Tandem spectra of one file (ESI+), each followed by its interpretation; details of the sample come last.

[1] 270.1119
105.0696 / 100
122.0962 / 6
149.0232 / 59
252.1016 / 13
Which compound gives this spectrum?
Ion C16H16NO3+, likely [M+H]+ of C16H15NO3; structure open. Class: Benzene and substituted derivatives. Estimated probability 1.00. Elutes at 600 s.
Possible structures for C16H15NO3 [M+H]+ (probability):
- N-Phenethyl-phthalamic acid, O=C(O)c1ccccc1C(=O)NCCc1ccccc1: 48%
- other: 52%
Peak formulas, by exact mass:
- 252.1016: C16H14NO2+
- 149.0232: C8H5O3+
- 122.0962: C8H12N+
- 105.0696: C8H9+

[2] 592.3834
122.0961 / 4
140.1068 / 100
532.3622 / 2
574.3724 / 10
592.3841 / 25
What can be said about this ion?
Composition C33H54NO8+; not identified further. Estimated probability 0.91. Elutes at 595 s.
Peak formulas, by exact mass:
- 592.3841: C33H54NO8+ precursor
- 574.3724: C33H52NO7+
- 140.1068: C8H14NO+
- 122.0961: C8H12N+

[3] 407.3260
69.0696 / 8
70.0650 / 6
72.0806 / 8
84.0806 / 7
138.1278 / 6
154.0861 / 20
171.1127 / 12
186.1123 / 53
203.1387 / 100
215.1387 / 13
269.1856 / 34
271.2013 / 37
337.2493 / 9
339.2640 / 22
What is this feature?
Best ion formula, uncertain: C24H43N2O3+. Estimated probability 0.59. Elutes at 594 s.
Peak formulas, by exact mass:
- 339.2640: C19H35N2O3+
- 271.2013: C14H27N2O3+
- 269.1856: C14H25N2O3+
- 215.1387: C10H19N2O3+
- 203.1387: C9H19N2O3+
- 186.1123: C9H16NO3+
- 171.1127: C8H15N2O2+
- 154.0861: C8H12NO2+
- 138.1278: C9H16N+
- 84.0806: C5H10N+
- 72.0806: C4H10N+
- 70.0650: C4H8N+
- 69.0696: C5H9+

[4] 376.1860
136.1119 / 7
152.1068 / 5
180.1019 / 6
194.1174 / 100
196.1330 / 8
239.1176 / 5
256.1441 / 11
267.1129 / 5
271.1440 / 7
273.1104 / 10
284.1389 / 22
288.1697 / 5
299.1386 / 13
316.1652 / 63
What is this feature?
Composition C19H26N3O5+; not identified further. Estimated probability 0.92. Elutes at 604 s.
Peak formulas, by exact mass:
- 316.1652: C17H22N3O3+
- 299.1386: C17H19N2O3+
- 288.1697: C16H22N3O2+
- 284.1389: C16H18N3O2+
- 273.1104: C14H15N3O3+•
- 271.1440: C16H19N2O2+
- 267.1129: C16H15N2O2+
- 256.1441: C15H18N3O+
- 239.1176: C15H15N2O+
- 196.1330: C11H18NO2+
- 194.1174: C11H16NO2+
- 180.1019: C10H14NO2+
- 152.1068: C9H14NO+
- 136.1119: C9H14N+

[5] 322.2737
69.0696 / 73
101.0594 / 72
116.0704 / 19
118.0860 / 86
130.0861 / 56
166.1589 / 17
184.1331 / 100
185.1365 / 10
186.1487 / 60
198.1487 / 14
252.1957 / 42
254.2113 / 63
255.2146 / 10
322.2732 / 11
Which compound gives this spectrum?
Ion C20H36NO2+, likely [M+H]+ of C20H35NO2; structure open. Estimated probability 0.87. Elutes at 606 s.
Peak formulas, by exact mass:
- 322.2732: C20H36NO2+ precursor
- 254.2113: C15H28NO2+
- 252.1957: C15H26NO2+
- 198.1487: C11H20NO2+
- 186.1487: C10H20NO2+
- 184.1331: C10H18NO2+
- 166.1589: C11H20N+
- 130.0861: C6H12NO2+
- 118.0860: C5H12NO2+
- 116.0704: C5H10NO2+
- 101.0594: C5H9O2+
- 69.0696: C5H9+

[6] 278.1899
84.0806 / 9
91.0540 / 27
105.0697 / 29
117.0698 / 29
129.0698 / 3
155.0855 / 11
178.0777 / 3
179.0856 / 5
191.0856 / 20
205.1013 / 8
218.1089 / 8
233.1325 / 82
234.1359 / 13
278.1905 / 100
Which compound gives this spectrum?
Amitriptyline, C20H23N, [M+H]+, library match (level 2). SMILES CN(C)CCC=C1c2ccccc2CCc2ccccc21. Elutes at 602 s.
Peak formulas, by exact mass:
- 278.1905: C20H24N+ precursor
- 233.1325: C18H17+
- 205.1013: C16H13+ (*C=C1c2ccccc2CCc2ccccc21)
- 191.0856: C15H11+
- 179.0856: C14H11+
- 155.0855: C12H11+
- 129.0698: C10H9+
- 117.0698: C9H9+
- 105.0697: C8H9+
- 91.0540: C7H7+ benzyl/tropylium
- 84.0806: C5H10N+

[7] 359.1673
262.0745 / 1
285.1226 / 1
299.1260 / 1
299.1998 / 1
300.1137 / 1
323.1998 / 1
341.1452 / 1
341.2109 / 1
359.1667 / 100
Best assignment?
Unassigned. Elutes at 628 s.

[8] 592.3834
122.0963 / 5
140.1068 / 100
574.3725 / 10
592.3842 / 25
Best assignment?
Composition C33H54NO8+; not identified further. Estimated probability 0.91. Elutes at 593 s.
Peak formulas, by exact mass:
- 592.3842: C33H54NO8+ precursor
- 574.3725: C33H52NO7+
- 140.1068: C8H14NO+
- 122.0963: C8H12N+

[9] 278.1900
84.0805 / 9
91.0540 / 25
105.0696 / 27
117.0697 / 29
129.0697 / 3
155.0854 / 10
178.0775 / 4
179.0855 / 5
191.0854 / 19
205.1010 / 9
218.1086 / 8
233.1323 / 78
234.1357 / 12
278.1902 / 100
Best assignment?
Level 2: Amitriptyline | C20H23N | [M+H]+ | CN(C)CCC=C1c2ccccc2CCc2ccccc21. Class: Dibenzocycloheptenes. Elutes at 611 s.
Peak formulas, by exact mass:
- 278.1902: C20H24N+ precursor
- 233.1323: C18H17+
- 218.1086: C17H14+•
- 205.1010: C16H13+ (*C=C1c2ccccc2CCc2ccccc21)
- 191.0854: C15H11+
- 179.0855: C14H11+
- 155.0854: C12H11+
- 129.0697: C10H9+
- 117.0697: C9H9+
- 105.0696: C8H9+
- 91.0540: C7H7+ benzyl/tropylium
- 84.0805: C5H10N+

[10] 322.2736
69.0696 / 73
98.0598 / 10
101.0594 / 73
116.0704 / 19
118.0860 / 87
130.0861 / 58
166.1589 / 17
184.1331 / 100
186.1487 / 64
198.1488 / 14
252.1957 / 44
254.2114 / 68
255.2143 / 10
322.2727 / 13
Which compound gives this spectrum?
Ion C20H36NO2+, likely [M+H]+ of C20H35NO2; structure open. Estimated probability 0.87. Elutes at 596 s.
Peak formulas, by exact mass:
- 322.2727: C20H36NO2+ precursor
- 254.2114: C15H28NO2+
- 252.1957: C15H26NO2+
- 198.1488: C11H20NO2+
- 186.1487: C10H20NO2+
- 184.1331: C10H18NO2+
- 166.1589: C11H20N+
- 130.0861: C6H12NO2+
- 118.0860: C5H12NO2+
- 116.0704: C5H10NO2+
- 101.0594: C5H9O2+
- 98.0598: C5H8NO+
- 69.0696: C5H9+

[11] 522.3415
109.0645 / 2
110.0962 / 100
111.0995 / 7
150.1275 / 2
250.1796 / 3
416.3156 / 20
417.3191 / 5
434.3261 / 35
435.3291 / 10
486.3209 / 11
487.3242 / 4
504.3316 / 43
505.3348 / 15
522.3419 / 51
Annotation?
Best ion formula, uncertain: C29H48NO7+. Estimated probability 0.70. Elutes at 593 s.
Peak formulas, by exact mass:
- 522.3419: C29H48NO7+ precursor
- 504.3316: C29H46NO6+
- 486.3209: C29H44NO5+
- 434.3261: C26H44NO4+
- 416.3156: C26H42NO3+
- 110.0962: C7H12N+

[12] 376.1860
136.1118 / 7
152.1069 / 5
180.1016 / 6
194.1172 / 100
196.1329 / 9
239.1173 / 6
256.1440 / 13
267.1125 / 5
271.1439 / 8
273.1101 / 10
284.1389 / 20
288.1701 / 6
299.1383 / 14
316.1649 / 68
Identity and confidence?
Composition C19H26N3O5+; not identified further. Estimated probability 0.92. Elutes at 616 s.
Peak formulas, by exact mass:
- 316.1649: C17H22N3O3+
- 299.1383: C17H19N2O3+
- 288.1701: C16H22N3O2+
- 284.1389: C16H18N3O2+
- 273.1101: C14H15N3O3+•
- 271.1439: C16H19N2O2+
- 267.1125: C16H15N2O2+
- 256.1440: C15H18N3O+
- 239.1173: C15H15N2O+
- 196.1329: C11H18NO2+
- 194.1172: C11H16NO2+
- 180.1016: C10H14NO2+
- 152.1069: C9H14NO+
- 136.1118: C9H14N+

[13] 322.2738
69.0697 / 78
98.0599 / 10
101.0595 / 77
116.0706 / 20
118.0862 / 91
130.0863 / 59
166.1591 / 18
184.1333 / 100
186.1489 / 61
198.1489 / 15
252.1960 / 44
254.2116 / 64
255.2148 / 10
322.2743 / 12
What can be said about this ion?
Ion C20H36NO2+, likely [M+H]+ of C20H35NO2; structure open. Estimated probability 0.87. Elutes at 633 s.
Peak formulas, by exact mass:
- 322.2743: C20H36NO2+ precursor
- 254.2116: C15H28NO2+
- 252.1960: C15H26NO2+
- 198.1489: C11H20NO2+
- 186.1489: C10H20NO2+
- 184.1333: C10H18NO2+
- 166.1591: C11H20N+
- 130.0863: C6H12NO2+
- 118.0862: C5H12NO2+
- 116.0706: C5H10NO2+
- 101.0595: C5H9O2+
- 98.0599: C5H8NO+
- 69.0697: C5H9+

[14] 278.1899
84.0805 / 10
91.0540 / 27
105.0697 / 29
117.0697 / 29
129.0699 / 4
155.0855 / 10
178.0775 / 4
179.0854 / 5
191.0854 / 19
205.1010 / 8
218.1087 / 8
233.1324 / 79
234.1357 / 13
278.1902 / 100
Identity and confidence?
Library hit: Amitriptyline; C20H23N; [M+H]+; CN(C)CCC=C1c2ccccc2CCc2ccccc21. Regioisomers cannot be ruled out by MS2. Elutes at 619 s.
Peak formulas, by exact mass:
- 278.1902: C20H24N+ precursor
- 233.1324: C18H17+
- 205.1010: C16H13+ (*C=C1c2ccccc2CCc2ccccc21)
- 191.0854: C15H11+
- 179.0854: C14H11+
- 155.0855: C12H11+
- 129.0699: C10H9+
- 117.0697: C9H9+
- 105.0697: C8H9+
- 91.0540: C7H7+ benzyl/tropylium
- 84.0805: C5H10N+

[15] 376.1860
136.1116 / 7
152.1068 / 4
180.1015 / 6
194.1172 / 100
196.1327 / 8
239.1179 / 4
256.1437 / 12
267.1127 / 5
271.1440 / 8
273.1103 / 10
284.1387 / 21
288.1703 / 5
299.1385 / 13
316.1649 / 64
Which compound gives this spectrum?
Composition C19H26N3O5+; not identified further. Estimated probability 0.92. Elutes at 619 s.
Peak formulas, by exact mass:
- 316.1649: C17H22N3O3+
- 299.1385: C17H19N2O3+
- 288.1703: C16H22N3O2+
- 284.1387: C16H18N3O2+
- 273.1103: C14H15N3O3+•
- 271.1440: C16H19N2O2+
- 267.1127: C16H15N2O2+
- 256.1437: C15H18N3O+
- 239.1179: C15H15N2O+
- 196.1327: C11H18NO2+
- 194.1172: C11H16NO2+
- 180.1015: C10H14NO2+
- 152.1068: C9H14NO+
- 136.1116: C9H14N+

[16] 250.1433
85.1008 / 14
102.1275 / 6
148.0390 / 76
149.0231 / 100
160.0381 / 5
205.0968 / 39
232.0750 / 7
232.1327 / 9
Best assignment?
Composition C14H20NO3+; not identified further. Class: Benzene and substituted derivatives. Estimated probability 1.00. Elutes at 623 s.
Peak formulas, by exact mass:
- 232.1327: C14H18NO2+
- 149.0231: C8H5O3+
- 148.0390: C8H6NO2+
- 102.1275: C6H16N+
- 85.1008: C6H13+

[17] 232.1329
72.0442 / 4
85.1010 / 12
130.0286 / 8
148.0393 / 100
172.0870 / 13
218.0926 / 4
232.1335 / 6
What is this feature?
Ion C14H18NO2+, likely [M+H]+ of C14H17NO2; structure open. Estimated probability 0.86. Elutes at 631 s.
Peak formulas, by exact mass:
- 232.1335: C14H18NO2+ precursor
- 172.0870: C12H12O+•
- 148.0393: C8H6NO2+
- 85.1010: C6H13+

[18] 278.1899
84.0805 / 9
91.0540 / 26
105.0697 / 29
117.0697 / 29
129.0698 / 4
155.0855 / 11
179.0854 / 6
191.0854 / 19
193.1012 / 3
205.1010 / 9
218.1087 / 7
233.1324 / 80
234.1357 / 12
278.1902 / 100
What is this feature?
Putatively Amitriptyline (C20H23N, [M+H]+): CN(C)CCC=C1c2ccccc2CCc2ccccc21 No standard was run, so an isomer is possible. Belongs to Dibenzocycloheptenes. Elutes at 620 s.
Peak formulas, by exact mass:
- 278.1902: C20H24N+ precursor
- 233.1324: C18H17+
- 205.1010: C16H13+ (*C=C1c2ccccc2CCc2ccccc21)
- 193.1012: C15H13+
- 191.0854: C15H11+
- 179.0854: C14H11+
- 155.0855: C12H11+
- 129.0698: C10H9+
- 117.0697: C9H9+
- 105.0697: C8H9+
- 91.0540: C7H7+ benzyl/tropylium
- 84.0805: C5H10N+

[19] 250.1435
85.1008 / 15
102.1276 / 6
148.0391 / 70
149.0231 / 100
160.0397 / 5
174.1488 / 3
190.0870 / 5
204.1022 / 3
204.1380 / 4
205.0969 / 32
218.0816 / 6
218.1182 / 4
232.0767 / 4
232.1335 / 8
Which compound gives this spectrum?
Composition C14H20NO3+; not identified further. Estimated probability 1.00. Elutes at 621 s.
Peak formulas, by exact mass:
- 232.1335: C14H18NO2+
- 149.0231: C8H5O3+
- 148.0391: C8H6NO2+
- 102.1276: C6H16N+
- 85.1008: C6H13+

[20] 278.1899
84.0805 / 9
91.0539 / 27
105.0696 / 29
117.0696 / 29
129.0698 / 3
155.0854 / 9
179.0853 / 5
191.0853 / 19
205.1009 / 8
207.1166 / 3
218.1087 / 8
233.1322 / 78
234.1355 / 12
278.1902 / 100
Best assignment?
Neutral formula C20H23N ([M+H]+); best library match Amitriptyline, SMILES CN(C)CCC=C1c2ccccc2CCc2ccccc21. (Benzenoids > Dibenzocycloheptenes). Elutes at 601 s.
Peak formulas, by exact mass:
- 278.1902: C20H24N+ precursor
- 233.1322: C18H17+
- 218.1087: C17H14+•
- 207.1166: C16H15+ (*C=C1c2ccccc2CCc2ccccc21)
- 205.1009: C16H13+ (*C=C1c2ccccc2CCc2ccccc21)
- 191.0853: C15H11+
- 179.0853: C14H11+
- 155.0854: C12H11+
- 129.0698: C10H9+
- 117.0696: C9H9+
- 105.0696: C8H9+
- 91.0539: C7H7+ benzyl/tropylium
- 84.0805: C5H10N+

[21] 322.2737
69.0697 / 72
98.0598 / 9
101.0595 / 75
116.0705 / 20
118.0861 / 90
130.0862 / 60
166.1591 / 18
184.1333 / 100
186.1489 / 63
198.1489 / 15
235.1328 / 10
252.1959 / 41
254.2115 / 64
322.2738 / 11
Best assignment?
Ion C20H36NO2+, likely [M+H]+ of C20H35NO2; structure open. Estimated probability 0.87. Elutes at 624 s.
Peak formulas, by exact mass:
- 322.2738: C20H36NO2+ precursor
- 254.2115: C15H28NO2+
- 252.1959: C15H26NO2+
- 198.1489: C11H20NO2+
- 186.1489: C10H20NO2+
- 184.1333: C10H18NO2+
- 166.1591: C11H20N+
- 130.0862: C6H12NO2+
- 118.0861: C5H12NO2+
- 116.0705: C5H10NO2+
- 101.0595: C5H9O2+
- 98.0598: C5H8NO+
- 69.0697: C5H9+

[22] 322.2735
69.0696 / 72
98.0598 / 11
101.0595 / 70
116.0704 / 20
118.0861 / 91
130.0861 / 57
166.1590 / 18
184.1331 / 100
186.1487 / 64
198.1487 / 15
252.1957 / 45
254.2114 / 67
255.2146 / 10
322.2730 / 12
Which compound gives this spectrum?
Ion C20H36NO2+, likely [M+H]+ of C20H35NO2; structure open. Estimated probability 0.87. Elutes at 597 s.
Peak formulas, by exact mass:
- 322.2730: C20H36NO2+ precursor
- 254.2114: C15H28NO2+
- 252.1957: C15H26NO2+
- 198.1487: C11H20NO2+
- 186.1487: C10H20NO2+
- 184.1331: C10H18NO2+
- 166.1590: C11H20N+
- 130.0861: C6H12NO2+
- 118.0861: C5H12NO2+
- 116.0704: C5H10NO2+
- 101.0595: C5H9O2+
- 98.0598: C5H8NO+
- 69.0696: C5H9+

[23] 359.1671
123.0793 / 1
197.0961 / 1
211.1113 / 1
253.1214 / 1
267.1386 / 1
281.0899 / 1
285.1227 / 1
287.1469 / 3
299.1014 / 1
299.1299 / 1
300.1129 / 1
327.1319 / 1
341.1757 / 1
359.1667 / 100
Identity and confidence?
Unknown. Elutes at 622 s.

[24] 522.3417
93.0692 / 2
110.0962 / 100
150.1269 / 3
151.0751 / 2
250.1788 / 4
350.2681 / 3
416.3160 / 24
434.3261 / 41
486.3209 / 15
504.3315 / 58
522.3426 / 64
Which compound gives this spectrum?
Composition C29H48NO7+; not identified further. Estimated probability 0.99. Elutes at 594 s.
Peak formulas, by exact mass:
- 522.3426: C29H48NO7+ precursor
- 504.3315: C29H46NO6+
- 486.3209: C29H44NO5+
- 434.3261: C26H44NO4+
- 416.3160: C26H42NO3+
- 110.0962: C7H12N+

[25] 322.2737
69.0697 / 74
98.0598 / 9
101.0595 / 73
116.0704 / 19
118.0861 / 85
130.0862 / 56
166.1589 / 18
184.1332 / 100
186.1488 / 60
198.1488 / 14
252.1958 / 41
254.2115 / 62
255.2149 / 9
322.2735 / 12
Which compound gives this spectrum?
Ion C20H36NO2+, likely [M+H]+ of C20H35NO2; structure open. Estimated probability 0.87. Elutes at 604 s.
Peak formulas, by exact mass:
- 322.2735: C20H36NO2+ precursor
- 254.2115: C15H28NO2+
- 252.1958: C15H26NO2+
- 198.1488: C11H20NO2+
- 186.1488: C10H20NO2+
- 184.1332: C10H18NO2+
- 166.1589: C11H20N+
- 130.0862: C6H12NO2+
- 118.0861: C5H12NO2+
- 116.0704: C5H10NO2+
- 101.0595: C5H9O2+
- 98.0598: C5H8NO+
- 69.0697: C5H9+

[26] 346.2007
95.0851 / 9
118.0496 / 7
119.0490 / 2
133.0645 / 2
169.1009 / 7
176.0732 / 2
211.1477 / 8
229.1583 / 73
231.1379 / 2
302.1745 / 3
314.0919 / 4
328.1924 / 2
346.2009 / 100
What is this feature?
Composition C20H28NO4+; not identified further. Estimated probability 1.00. Elutes at 606 s.
Peak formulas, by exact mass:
- 346.2009: C20H28NO4+ precursor
- 229.1583: C16H21O+
- 211.1477: C16H19+
- 169.1009: C13H13+
- 118.0496: C4H8NO3+
- 95.0851: C7H11+

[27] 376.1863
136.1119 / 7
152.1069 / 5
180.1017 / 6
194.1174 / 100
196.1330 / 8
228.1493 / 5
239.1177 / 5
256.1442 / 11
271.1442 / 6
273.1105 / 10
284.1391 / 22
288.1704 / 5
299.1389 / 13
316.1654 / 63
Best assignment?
Composition C19H26N3O5+; not identified further. Estimated probability 0.92. Elutes at 627 s.
Peak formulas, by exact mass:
- 316.1654: C17H22N3O3+
- 299.1389: C17H19N2O3+
- 288.1704: C16H22N3O2+
- 284.1391: C16H18N3O2+
- 271.1442: C16H19N2O2+
- 256.1442: C15H18N3O+
- 239.1177: C15H15N2O+
- 228.1493: C14H18N3+
- 196.1330: C11H18NO2+
- 194.1174: C11H16NO2+
- 180.1017: C10H14NO2+
- 152.1069: C9H14NO+
- 136.1119: C9H14N+

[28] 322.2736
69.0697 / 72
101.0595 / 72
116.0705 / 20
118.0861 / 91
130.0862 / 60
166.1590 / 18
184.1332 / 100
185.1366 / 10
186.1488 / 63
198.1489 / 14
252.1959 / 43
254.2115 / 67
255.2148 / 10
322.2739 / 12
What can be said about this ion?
Ion C20H36NO2+, likely [M+H]+ of C20H35NO2; structure open. Estimated probability 0.87. Elutes at 622 s.
Peak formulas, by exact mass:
- 322.2739: C20H36NO2+ precursor
- 254.2115: C15H28NO2+
- 252.1959: C15H26NO2+
- 198.1489: C11H20NO2+
- 186.1488: C10H20NO2+
- 184.1332: C10H18NO2+
- 166.1590: C11H20N+
- 130.0862: C6H12NO2+
- 118.0861: C5H12NO2+
- 116.0705: C5H10NO2+
- 101.0595: C5H9O2+
- 69.0697: C5H9+

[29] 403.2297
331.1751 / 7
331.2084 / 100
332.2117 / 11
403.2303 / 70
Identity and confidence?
Ion C18H36NaO8+, likely [M+Na]+ of C18H36O8; structure open. Estimated probability 0.96. Elutes at 602 s.
Possible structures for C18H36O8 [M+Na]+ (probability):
- CCC(C)COCCOCCOCCOCCOCCOCCC(=O)O: 24%
- CC(O)COC(C)COC(C)COC(C)COC(C)COCCC(=O)O: 23%
- CCCCCOCCOCCOCCOCCOCCOCCC(=O)O: 4%
- other: 49%
Peak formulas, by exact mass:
- 403.2303: C18H36NaO8+ precursor
- 331.2084: C15H32NaO6+

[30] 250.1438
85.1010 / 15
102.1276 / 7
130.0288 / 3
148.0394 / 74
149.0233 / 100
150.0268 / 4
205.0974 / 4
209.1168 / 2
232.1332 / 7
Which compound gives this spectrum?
Composition C14H20NO3+; not identified further. Estimated probability 1.00. Elutes at 632 s.
Peak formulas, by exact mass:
- 232.1332: C14H18NO2+
- 149.0233: C8H5O3+
- 148.0394: C8H6NO2+
- 102.1276: C6H16N+
- 85.1010: C6H13+

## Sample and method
Source given for the study: environmental samples
Acquired on: Q Exactive
Preparation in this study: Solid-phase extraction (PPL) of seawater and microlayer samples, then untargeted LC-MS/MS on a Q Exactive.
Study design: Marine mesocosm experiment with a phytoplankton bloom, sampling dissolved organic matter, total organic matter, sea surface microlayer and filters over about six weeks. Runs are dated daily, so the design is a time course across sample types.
Setting: seaspray mesocosm
Extract: solid-phase extraction (PPL)
Material: dissolved organic matter
Title: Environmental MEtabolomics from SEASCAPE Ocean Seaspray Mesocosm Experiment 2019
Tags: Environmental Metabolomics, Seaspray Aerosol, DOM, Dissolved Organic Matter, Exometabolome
